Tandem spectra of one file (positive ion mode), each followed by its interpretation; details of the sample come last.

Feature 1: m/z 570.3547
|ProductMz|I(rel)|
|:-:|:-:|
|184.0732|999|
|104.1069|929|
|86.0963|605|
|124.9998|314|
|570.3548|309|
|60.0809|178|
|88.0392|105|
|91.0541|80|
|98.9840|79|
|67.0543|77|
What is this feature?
lysophosphatidylcholine; LPC 22:5; C30H52NO7P; [M+H]+. The chain is known only by its carbons and double bonds. Observed at 458 s.
Annotated peaks: 60.0809 C3H10N+; 67.0543 C5H7+; 86.0963 C5H12N+; 88.0392 C3H6NO2+; 91.0541 C7H7+; 98.9840 H4O4P+; 104.1069 C5H14NO+; 124.9998 C2H6O4P+; 184.0732 C5H15NO4P+; 570.3548 precursor

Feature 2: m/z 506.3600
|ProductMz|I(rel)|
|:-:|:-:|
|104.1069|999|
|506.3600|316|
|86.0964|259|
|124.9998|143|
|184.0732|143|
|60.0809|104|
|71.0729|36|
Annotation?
C26H53NO6P+; most likely C26H52NO6P as [M+H]+. No structure assigned. Class: Glycerophospholipids. Confidence 0.93. Observed at 459 s.
Annotated peaks: 60.0809 C3H10N+; 86.0964 C5H12N+; 104.1069 C5H14NO+; 124.9998 C2H6O4P+; 184.0732 C5H15NO4P+; 506.3600 precursor

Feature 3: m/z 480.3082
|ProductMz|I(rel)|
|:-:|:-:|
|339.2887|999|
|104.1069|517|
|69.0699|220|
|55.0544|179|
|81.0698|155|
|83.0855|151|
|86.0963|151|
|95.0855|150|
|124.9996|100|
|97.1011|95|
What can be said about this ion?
Composition C23H47NO7P+; not identified further. Class: Glycerophospholipids. Confidence 1.00. Observed at 459 s.
Annotated peaks: 55.0544 C4H7+; 69.0699 C5H9+; 81.0698 C6H9+; 83.0855 C6H11+; 86.0963 C5H12N+; 95.0855 C7H11+; 97.1011 C7H13+; 104.1069 C5H14NO+; 124.9996 C2H6O4P+; 339.2887 C21H39O3+

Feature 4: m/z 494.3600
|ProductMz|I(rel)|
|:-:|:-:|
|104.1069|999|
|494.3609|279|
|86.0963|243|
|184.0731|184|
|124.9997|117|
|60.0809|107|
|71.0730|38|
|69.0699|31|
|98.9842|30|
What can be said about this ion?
Lipid LPC O-17:1 (C25H52NO6P, [M+H]+); chains and positions are not fixed. Confidence 0.92. Observed at 459 s.
Annotated peaks: 60.0809 C3H10N+; 86.0963 C5H12N+; 104.1069 C5H14NO+; 124.9997 C2H6O4P+; 184.0731 C5H15NO4P+; 494.3609 precursor

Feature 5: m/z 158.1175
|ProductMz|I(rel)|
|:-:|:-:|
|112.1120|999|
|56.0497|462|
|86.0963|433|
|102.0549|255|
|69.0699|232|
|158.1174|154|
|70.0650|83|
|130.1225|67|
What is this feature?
C8H16NO2+; most likely C8H15NO2 as [M+H]+. No structure assigned. Class: Carboxylic acids and derivatives. Confidence 0.87. Observed at 460 s.
Annotated peaks: 56.0497 C3H6N+; 69.0699 C5H9+ (C3H7NO2 lost); 70.0650 C4H8N+ (C4H8O2 lost); 86.0963 C5H12N+ (C3H4O2 lost); 102.0549 C4H8NO2+ (C4H8 lost); 112.1120 C7H14N+ (CH2O2 lost); 130.1225 C7H16NO+ (CO lost); 158.1174 precursor
Possible structures for C8H15NO2 [M+H]+ (probability): 2-(ethenylamino)-4-methylpentanoic acid, C=CNC(CC(C)C)C(=O)O (0.13); 2-methyl-4-(2-methylpropyl)-1,3-oxazolidin-5-one, CC(C)CC1NC(C)OC1=O (0.04); other (0.83)

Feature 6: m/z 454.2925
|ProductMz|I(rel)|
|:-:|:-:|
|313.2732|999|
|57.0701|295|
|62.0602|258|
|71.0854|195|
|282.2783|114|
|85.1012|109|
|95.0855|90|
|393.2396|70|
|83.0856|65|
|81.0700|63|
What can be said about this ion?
Level 3: LPE 16:0 | C21H44NO7P | [M+H]+. Observed at 461 s.
Annotated peaks: 57.0701 C4H9+; 62.0602 C2H8NO+; 71.0854 C5H11+; 81.0700 C6H9+; 83.0856 C6H11+; 85.1012 C6H13+; 95.0855 C7H11+; 282.2783 C18H36NO+; 313.2732 C19H37O3+; 393.2396 C19H38O6P+ (C2H7NO lost)

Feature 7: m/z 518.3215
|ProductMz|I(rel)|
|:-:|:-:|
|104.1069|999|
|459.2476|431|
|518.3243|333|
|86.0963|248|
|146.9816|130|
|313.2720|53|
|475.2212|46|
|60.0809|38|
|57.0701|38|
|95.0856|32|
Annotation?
Lipid LPC 16:0 (C24H50NO7P, [M+Na]+), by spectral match. Branching and the place of the chain on the backbone are not determined. Observed at 461 s.
Annotated peaks: 86.0963 C5H12N+; 95.0856 C7H11+; 104.1069 C5H14NO+; 146.9816 C2H5NaO4P+; 459.2476 C21H41NaO7P+ (C3H9N lost); 518.3243 precursor

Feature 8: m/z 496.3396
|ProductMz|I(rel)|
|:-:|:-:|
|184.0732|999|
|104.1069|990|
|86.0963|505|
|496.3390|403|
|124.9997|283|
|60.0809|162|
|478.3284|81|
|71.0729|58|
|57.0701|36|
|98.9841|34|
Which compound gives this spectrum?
LPC 16:0, C24H50NO7P, [M+H]+; lysophosphatidylcholine by its class-specific fragments. Observed at 462 s.
Annotated peaks: 60.0809 C3H10N+; 86.0963 C5H12N+; 104.1069 C5H14NO+; 124.9997 C2H6O4P+; 184.0732 C5H15NO4P+; 478.3284 C24H49NO6P+ (H2O lost); 496.3390 precursor

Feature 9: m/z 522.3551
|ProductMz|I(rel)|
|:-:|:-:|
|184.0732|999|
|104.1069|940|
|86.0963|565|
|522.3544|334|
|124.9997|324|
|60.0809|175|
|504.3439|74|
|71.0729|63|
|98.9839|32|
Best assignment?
Level 3: LPC 18:1 | C26H52NO7P | [M+H]+. Double-bond position and branching are not determined. Observed at 462 s.
Annotated peaks: 60.0809 C3H10N+; 86.0963 C5H12N+; 104.1069 C5H14NO+; 124.9997 C2H6O4P+; 184.0732 C5H15NO4P+; 504.3439 C26H51NO6P+ (H2O lost); 522.3544 precursor

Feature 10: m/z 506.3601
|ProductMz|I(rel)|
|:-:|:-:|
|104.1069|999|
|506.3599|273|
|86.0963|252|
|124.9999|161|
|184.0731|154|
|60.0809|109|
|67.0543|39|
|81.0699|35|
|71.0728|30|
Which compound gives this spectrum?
C26H53NO6P+; most likely C26H52NO6P as [M+H]+. No structure assigned. Class: Glycerophospholipids. Confidence 0.93. Observed at 463 s.
Annotated peaks: 60.0809 C3H10N+; 86.0963 C5H12N+; 104.1069 C5H14NO+; 124.9999 C2H6O4P+; 184.0731 C5H15NO4P+; 506.3599 precursor

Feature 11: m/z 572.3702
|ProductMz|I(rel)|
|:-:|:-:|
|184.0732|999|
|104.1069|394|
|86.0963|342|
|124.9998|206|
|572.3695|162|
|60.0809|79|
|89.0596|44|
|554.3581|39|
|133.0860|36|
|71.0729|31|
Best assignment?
LPC 22:4, C30H54NO7P, [M+H]+; lysophosphatidylcholine by its class-specific fragments. Observed at 463 s.
Annotated peaks: 60.0809 C3H10N+; 86.0963 C5H12N+; 104.1069 C5H14NO+; 124.9998 C2H6O4P+; 184.0732 C5H15NO4P+; 572.3695 precursor

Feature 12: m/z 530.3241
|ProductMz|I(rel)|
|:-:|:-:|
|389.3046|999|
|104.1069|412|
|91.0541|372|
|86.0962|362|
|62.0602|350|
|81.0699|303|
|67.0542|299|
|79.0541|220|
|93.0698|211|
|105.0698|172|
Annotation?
Composition C27H49NO7P+; not identified further. Confidence 0.97. Observed at 463 s.
Annotated peaks: 62.0602 C2H8NO+; 67.0542 C5H7+; 79.0541 C6H7+; 81.0699 C6H9+; 86.0962 C5H12N+; 91.0541 C7H7+; 93.0698 C7H9+; 104.1069 C5H14NO+; 105.0698 C8H9+; 389.3046 C25H41O3+

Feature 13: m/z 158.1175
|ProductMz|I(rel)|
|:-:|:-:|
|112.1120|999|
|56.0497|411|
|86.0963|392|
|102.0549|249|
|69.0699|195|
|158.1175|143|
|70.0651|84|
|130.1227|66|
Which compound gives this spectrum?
C8H16NO2+; most likely C8H15NO2 as [M+H]+. No structure assigned. Confidence 0.87. Observed at 464 s.
Annotated peaks: 56.0497 C3H6N+; 69.0699 C5H9+ (C3H7NO2 lost); 70.0651 C4H8N+ (C4H8O2 lost); 86.0963 C5H12N+ (C3H4O2 lost); 102.0549 C4H8NO2+ (C4H8 lost); 112.1120 C7H14N+ (CH2O2 lost); 130.1227 C7H16NO+ (CO lost); 158.1175 precursor
Possible structures for C8H15NO2 [M+H]+ (probability): 2-(ethenylamino)-4-methylpentanoic acid, C=CNC(CC(C)C)C(=O)O (0.13); 2-methyl-4-(2-methylpropyl)-1,3-oxazolidin-5-one, CC(C)CC1NC(C)OC1=O (0.04); other (0.83)

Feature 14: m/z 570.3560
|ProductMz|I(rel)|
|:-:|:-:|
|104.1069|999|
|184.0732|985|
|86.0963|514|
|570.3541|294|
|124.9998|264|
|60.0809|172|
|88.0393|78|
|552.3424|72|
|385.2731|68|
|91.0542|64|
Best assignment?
lysophosphatidylcholine; LPC 22:5; C30H52NO7P; [M+H]+. Double-bond position and branching are not determined. Observed at 464 s.
Annotated peaks: 60.0809 C3H10N+; 86.0963 C5H12N+; 88.0393 C3H6NO2+; 91.0542 C7H7+; 104.1069 C5H14NO+; 124.9998 C2H6O4P+; 184.0732 C5H15NO4P+; 385.2731 C25H37O3+; 570.3541 precursor

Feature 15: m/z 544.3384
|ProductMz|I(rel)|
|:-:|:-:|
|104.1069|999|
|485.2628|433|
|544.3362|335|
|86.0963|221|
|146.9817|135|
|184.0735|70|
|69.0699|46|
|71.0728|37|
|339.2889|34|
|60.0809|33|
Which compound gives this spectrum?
LPC 18:1, C26H52NO7P, [M+Na]+ (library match). The chain is known only by its carbons and double bonds. Observed at 464 s.
Annotated peaks: 86.0963 C5H12N+; 104.1069 C5H14NO+; 146.9817 C2H5NaO4P+; 339.2889 C21H39O3+; 485.2628 C23H43NaO7P+ (C3H9N lost); 544.3362 precursor

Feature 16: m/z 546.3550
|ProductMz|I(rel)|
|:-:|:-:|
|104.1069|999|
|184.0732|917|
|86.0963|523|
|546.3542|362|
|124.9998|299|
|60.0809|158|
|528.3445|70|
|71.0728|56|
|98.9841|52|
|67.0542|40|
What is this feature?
lysophosphatidylcholine; LPC 20:3; C28H52NO7P; [M+H]+. Observed at 464 s.
Annotated peaks: 60.0809 C3H10N+; 67.0542 C5H7+; 86.0963 C5H12N+; 98.9841 H4O4P+; 104.1069 C5H14NO+; 124.9998 C2H6O4P+; 184.0732 C5H15NO4P+; 528.3445 C28H51NO6P+ (H2O lost); 546.3542 precursor

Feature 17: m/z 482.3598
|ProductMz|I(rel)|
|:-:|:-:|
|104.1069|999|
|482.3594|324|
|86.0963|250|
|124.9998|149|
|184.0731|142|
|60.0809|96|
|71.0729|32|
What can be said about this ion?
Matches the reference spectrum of LPC O-16:0: C24H52NO6P, ion [M+H]+. Observed at 465 s.
Annotated peaks: 60.0809 C3H10N+; 86.0963 C5H12N+; 104.1069 C5H14NO+; 124.9998 C2H6O4P+; 184.0731 C5H15NO4P+; 482.3594 precursor

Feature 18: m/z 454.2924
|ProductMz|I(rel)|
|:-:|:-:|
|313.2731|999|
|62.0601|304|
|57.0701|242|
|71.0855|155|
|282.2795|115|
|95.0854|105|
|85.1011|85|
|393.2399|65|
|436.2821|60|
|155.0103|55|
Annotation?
Lipid: LPE 16:0 (C21H44NO7P, [M+H]+). Observed at 465 s.
Annotated peaks: 57.0701 C4H9+; 62.0601 C2H8NO+; 71.0855 C5H11+; 85.1011 C6H13+; 95.0854 C7H11+; 155.0103 C3H8O5P+; 282.2795 C18H36NO+; 313.2731 C19H37O3+; 393.2399 C19H38O6P+ (C2H7NO lost); 436.2821 C21H43NO6P+ (H2O lost)

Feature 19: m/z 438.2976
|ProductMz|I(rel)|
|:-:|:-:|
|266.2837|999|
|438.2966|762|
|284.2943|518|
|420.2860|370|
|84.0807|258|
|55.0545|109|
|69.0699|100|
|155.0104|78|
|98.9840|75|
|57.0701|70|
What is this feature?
[M+H]+ of C21H44NO6P. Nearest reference: LPE O-16:1; the fit is partial. The chain is known only by its carbons and double bonds. Observed at 465 s.
Annotated peaks: 84.0807 C5H10N+; 98.9840 H4O4P+; 155.0104 C3H8O5P+; 266.2837 C18H36N+; 284.2943 C18H38NO+; 420.2860 C21H43NO5P+ (H2O lost); 438.2966 precursor

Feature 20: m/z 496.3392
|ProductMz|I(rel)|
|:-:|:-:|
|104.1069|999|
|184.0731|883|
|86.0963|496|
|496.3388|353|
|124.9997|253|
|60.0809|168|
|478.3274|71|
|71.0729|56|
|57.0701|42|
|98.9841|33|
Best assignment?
[M+H]+ of LPC 16:0, C24H50NO7P (rule-based lipid annotation). Observed at 466 s.
Annotated peaks: 57.0701 C4H9+; 60.0809 C3H10N+; 86.0963 C5H12N+; 104.1069 C5H14NO+; 124.9997 C2H6O4P+; 184.0731 C5H15NO4P+; 478.3274 C24H49NO6P+ (H2O lost); 496.3388 precursor

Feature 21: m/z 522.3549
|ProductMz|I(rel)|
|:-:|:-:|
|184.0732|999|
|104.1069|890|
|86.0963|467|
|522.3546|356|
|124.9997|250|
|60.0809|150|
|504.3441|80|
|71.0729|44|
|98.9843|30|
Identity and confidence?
Level 3: LPC 18:1 | C26H52NO7P | [M+H]+. Observed at 466 s.
Annotated peaks: 60.0809 C3H10N+; 86.0963 C5H12N+; 104.1069 C5H14NO+; 124.9997 C2H6O4P+; 184.0732 C5H15NO4P+; 504.3441 C26H51NO6P+ (H2O lost); 522.3546 precursor

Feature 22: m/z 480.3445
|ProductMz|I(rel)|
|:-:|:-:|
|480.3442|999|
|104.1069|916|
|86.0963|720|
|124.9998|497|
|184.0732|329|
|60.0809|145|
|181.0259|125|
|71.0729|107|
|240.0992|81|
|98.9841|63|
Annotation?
Composition C24H51NO6P+; not identified further. Confidence 1.00. Observed at 466 s.
Annotated peaks: 60.0809 C3H10N+; 86.0963 C5H12N+; 98.9841 H4O4P+; 104.1069 C5H14NO+; 124.9998 C2H6O4P+; 181.0259 C5H10O5P+; 184.0732 C5H15NO4P+; 240.0992 C8H19NO5P+; 480.3442 precursor

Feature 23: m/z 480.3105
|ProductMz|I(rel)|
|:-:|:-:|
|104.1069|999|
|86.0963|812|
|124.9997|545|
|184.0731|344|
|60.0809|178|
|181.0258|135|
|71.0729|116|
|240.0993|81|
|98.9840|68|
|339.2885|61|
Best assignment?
Composition C23H47NO7P+; not identified further. Class: Glycerophospholipids. Confidence 1.00. Observed at 466 s.
Annotated peaks: 60.0809 C3H10N+; 86.0963 C5H12N+; 98.9840 H4O4P+; 104.1069 C5H14NO+; 124.9997 C2H6O4P+; 181.0258 C5H10O5P+; 184.0731 C5H15NO4P+; 240.0993 C8H19NO5P+; 339.2885 C21H39O3+

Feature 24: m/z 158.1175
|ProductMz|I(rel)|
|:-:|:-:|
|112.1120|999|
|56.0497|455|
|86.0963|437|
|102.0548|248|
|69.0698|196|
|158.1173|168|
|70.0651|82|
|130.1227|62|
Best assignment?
C8H16NO2+; most likely C8H15NO2 as [M+H]+. No structure assigned. Confidence 0.87. Observed at 467 s.
Annotated peaks: 56.0497 C3H6N+; 69.0698 C5H9+ (C3H7NO2 lost); 70.0651 C4H8N+ (C4H8O2 lost); 86.0963 C5H12N+ (C3H4O2 lost); 102.0548 C4H8NO2+ (C4H8 lost); 112.1120 C7H14N+ (CH2O2 lost); 130.1227 C7H16NO+ (CO lost); 158.1173 precursor
Possible structures for C8H15NO2 [M+H]+ (probability): 2-(ethenylamino)-4-methylpentanoic acid, C=CNC(CC(C)C)C(=O)O (0.13); 2-methyl-4-(2-methylpropyl)-1,3-oxazolidin-5-one, CC(C)CC1NC(C)OC1=O (0.04); other (0.83)

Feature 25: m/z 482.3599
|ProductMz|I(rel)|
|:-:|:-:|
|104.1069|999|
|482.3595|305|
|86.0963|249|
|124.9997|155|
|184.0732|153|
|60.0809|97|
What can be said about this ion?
C24H52NO6P, seen as [M+H]+: LPC O-16:0. Observed at 468 s.
Annotated peaks: 60.0809 C3H10N+; 86.0963 C5H12N+; 104.1069 C5H14NO+; 124.9997 C2H6O4P+; 184.0732 C5H15NO4P+; 482.3595 precursor

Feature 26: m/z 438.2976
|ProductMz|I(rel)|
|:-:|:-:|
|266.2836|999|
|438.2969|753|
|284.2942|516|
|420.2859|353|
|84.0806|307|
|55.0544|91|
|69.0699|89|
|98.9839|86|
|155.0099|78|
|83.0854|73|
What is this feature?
Tentative: LPE O-16:1 (C21H44NO6P, [M+H]+). Observed at 468 s.
Annotated peaks: 83.0854 C6H11+; 84.0806 C5H10N+; 98.9839 H4O4P+; 155.0099 C3H8O5P+; 266.2836 C18H36N+; 284.2942 C18H38NO+; 420.2859 C21H43NO5P+ (H2O lost); 438.2969 precursor

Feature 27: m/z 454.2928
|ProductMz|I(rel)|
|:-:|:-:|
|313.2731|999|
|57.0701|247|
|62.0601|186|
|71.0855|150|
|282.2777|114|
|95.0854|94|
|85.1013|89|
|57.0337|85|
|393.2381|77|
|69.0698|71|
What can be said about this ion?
lysophosphatidylethanolamine; LPE 16:0; C21H44NO7P; [M+H]+. Observed at 469 s.
Annotated peaks: 57.0337 C3H5O+; 57.0701 C4H9+; 62.0601 C2H8NO+; 69.0698 C5H9+; 71.0855 C5H11+; 85.1013 C6H13+; 95.0854 C7H11+; 313.2731 C19H37O3+

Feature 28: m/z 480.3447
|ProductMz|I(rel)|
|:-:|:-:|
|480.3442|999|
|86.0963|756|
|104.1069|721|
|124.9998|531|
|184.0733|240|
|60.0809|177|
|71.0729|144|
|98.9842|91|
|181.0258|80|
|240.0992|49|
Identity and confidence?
Composition C24H51NO6P+; not identified further. Confidence 1.00. Observed at 469 s.
Annotated peaks: 60.0809 C3H10N+; 86.0963 C5H12N+; 98.9842 H4O4P+; 104.1069 C5H14NO+; 124.9998 C2H6O4P+; 181.0258 C5H10O5P+; 184.0733 C5H15NO4P+; 240.0992 C8H19NO5P+; 480.3442 precursor

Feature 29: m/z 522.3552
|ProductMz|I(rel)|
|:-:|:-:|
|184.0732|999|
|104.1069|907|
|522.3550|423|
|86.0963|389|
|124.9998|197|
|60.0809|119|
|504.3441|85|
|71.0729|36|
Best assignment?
Lipid: LPC 18:1 (C26H52NO7P, [M+H]+). Observed at 470 s.
Annotated peaks: 60.0809 C3H10N+; 86.0963 C5H12N+; 104.1069 C5H14NO+; 124.9998 C2H6O4P+; 184.0732 C5H15NO4P+; 504.3441 C26H51NO6P+ (H2O lost); 522.3550 precursor

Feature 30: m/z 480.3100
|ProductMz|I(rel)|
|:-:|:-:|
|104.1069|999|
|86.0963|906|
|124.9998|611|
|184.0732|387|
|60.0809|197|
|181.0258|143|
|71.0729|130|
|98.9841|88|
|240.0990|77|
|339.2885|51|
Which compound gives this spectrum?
Composition C23H47NO7P+; not identified further. Confidence 1.00. Observed at 470 s.
Annotated peaks: 60.0809 C3H10N+; 86.0963 C5H12N+; 98.9841 H4O4P+; 104.1069 C5H14NO+; 124.9998 C2H6O4P+; 181.0258 C5H10O5P+; 184.0732 C5H15NO4P+; 240.0990 C8H19NO5P+; 339.2885 C21H39O3+

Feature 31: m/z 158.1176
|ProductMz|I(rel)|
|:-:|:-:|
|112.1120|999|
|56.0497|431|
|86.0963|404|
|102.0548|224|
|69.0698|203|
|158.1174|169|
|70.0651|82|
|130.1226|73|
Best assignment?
C8H16NO2+; most likely C8H15NO2 as [M+H]+. No structure assigned. Confidence 0.87. Observed at 471 s.
Annotated peaks: 56.0497 C3H6N+; 69.0698 C5H9+ (C3H7NO2 lost); 70.0651 C4H8N+ (C4H8O2 lost); 86.0963 C5H12N+ (C3H4O2 lost); 102.0548 C4H8NO2+ (C4H8 lost); 112.1120 C7H14N+ (CH2O2 lost); 130.1226 C7H16NO+ (CO lost); 158.1174 precursor
Possible structures for C8H15NO2 [M+H]+ (probability): 2-(ethenylamino)-4-methylpentanoic acid, C=CNC(CC(C)C)C(=O)O (0.13); 2-methyl-4-(2-methylpropyl)-1,3-oxazolidin-5-one, CC(C)CC1NC(C)OC1=O (0.04); other (0.83)

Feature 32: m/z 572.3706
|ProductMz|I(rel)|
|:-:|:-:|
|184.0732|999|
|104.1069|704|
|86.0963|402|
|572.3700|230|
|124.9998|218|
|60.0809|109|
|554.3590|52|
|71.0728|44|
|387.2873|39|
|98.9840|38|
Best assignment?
Level 3: LPC 22:4 | C30H54NO7P | [M+H]+. The chain is known only by its carbons and double bonds. Observed at 471 s.
Annotated peaks: 60.0809 C3H10N+; 86.0963 C5H12N+; 104.1069 C5H14NO+; 124.9998 C2H6O4P+; 184.0732 C5H15NO4P+; 554.3590 C30H53NO6P+ (H2O lost); 572.3700 precursor

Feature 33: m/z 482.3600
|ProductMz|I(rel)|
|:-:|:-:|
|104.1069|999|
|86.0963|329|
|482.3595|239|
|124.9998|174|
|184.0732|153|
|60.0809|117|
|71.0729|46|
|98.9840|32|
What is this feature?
LPC O-16:0, C24H52NO6P, [M+H]+ (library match). Observed at 472 s.
Annotated peaks: 60.0809 C3H10N+; 86.0963 C5H12N+; 104.1069 C5H14NO+; 124.9998 C2H6O4P+; 184.0732 C5H15NO4P+; 482.3595 precursor

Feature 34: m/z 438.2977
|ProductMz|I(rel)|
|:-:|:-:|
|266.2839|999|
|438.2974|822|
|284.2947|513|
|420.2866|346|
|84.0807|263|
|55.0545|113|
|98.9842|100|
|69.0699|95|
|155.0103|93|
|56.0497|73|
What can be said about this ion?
Tentative: LPE O-16:1 (C21H44NO6P, [M+H]+). Double-bond position and branching are not determined. Observed at 472 s.
Annotated peaks: 84.0807 C5H10N+; 98.9842 H4O4P+; 155.0103 C3H8O5P+; 266.2839 C18H36N+; 284.2947 C18H38NO+; 420.2866 C21H43NO5P+ (H2O lost); 438.2974 precursor

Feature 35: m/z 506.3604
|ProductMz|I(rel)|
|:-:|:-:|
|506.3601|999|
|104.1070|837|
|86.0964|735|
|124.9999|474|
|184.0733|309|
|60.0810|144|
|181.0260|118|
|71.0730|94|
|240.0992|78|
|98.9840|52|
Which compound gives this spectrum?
C26H53NO6P+; most likely C26H52NO6P as [M+H]+. No structure assigned. Confidence 0.94. Observed at 472 s.
Annotated peaks: 60.0810 C3H10N+; 86.0964 C5H12N+; 98.9840 H4O4P+; 104.1070 C5H14NO+; 124.9999 C2H6O4P+; 181.0260 C5H10O5P+; 184.0733 C5H15NO4P+; 240.0992 C8H19NO5P+; 506.3601 precursor

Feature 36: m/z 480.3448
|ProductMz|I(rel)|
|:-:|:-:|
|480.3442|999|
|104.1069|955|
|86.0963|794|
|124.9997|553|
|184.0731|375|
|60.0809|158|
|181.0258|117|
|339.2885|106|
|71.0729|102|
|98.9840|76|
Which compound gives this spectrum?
Composition C24H51NO6P+; not identified further. Confidence 1.00. Observed at 473 s.
Annotated peaks: 60.0809 C3H10N+; 86.0963 C5H12N+; 98.9840 H4O4P+; 104.1069 C5H14NO+; 124.9997 C2H6O4P+; 181.0258 C5H10O5P+; 184.0731 C5H15NO4P+; 339.2885 C21H39O3+; 480.3442 precursor

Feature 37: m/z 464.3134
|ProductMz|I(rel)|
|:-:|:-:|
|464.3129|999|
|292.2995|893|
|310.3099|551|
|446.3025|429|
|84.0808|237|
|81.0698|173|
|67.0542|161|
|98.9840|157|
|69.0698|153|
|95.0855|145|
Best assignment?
Composition C23H47NO6P+; not identified further. Confidence 1.00. Observed at 473 s.
Annotated peaks: 67.0542 C5H7+; 69.0698 C5H9+; 81.0698 C6H9+; 84.0808 C5H10N+; 95.0855 C7H11+; 98.9840 H4O4P+; 292.2995 C20H38N+; 310.3099 C20H40NO+; 446.3025 C23H45NO5P+ (H2O lost); 464.3129 precursor

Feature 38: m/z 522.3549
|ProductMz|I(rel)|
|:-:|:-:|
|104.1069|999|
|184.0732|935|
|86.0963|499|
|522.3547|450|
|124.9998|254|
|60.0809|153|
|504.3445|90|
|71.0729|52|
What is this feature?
Level 3: LPC 18:1 | C26H52NO7P | [M+H]+. Double-bond position and branching are not determined. Observed at 473 s.
Annotated peaks: 60.0809 C3H10N+; 86.0963 C5H12N+; 104.1069 C5H14NO+; 124.9998 C2H6O4P+; 184.0732 C5H15NO4P+; 504.3445 C26H51NO6P+ (H2O lost); 522.3547 precursor

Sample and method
Sample origin: Mus musculus
Mass spectrometer: Q Exactive
Title: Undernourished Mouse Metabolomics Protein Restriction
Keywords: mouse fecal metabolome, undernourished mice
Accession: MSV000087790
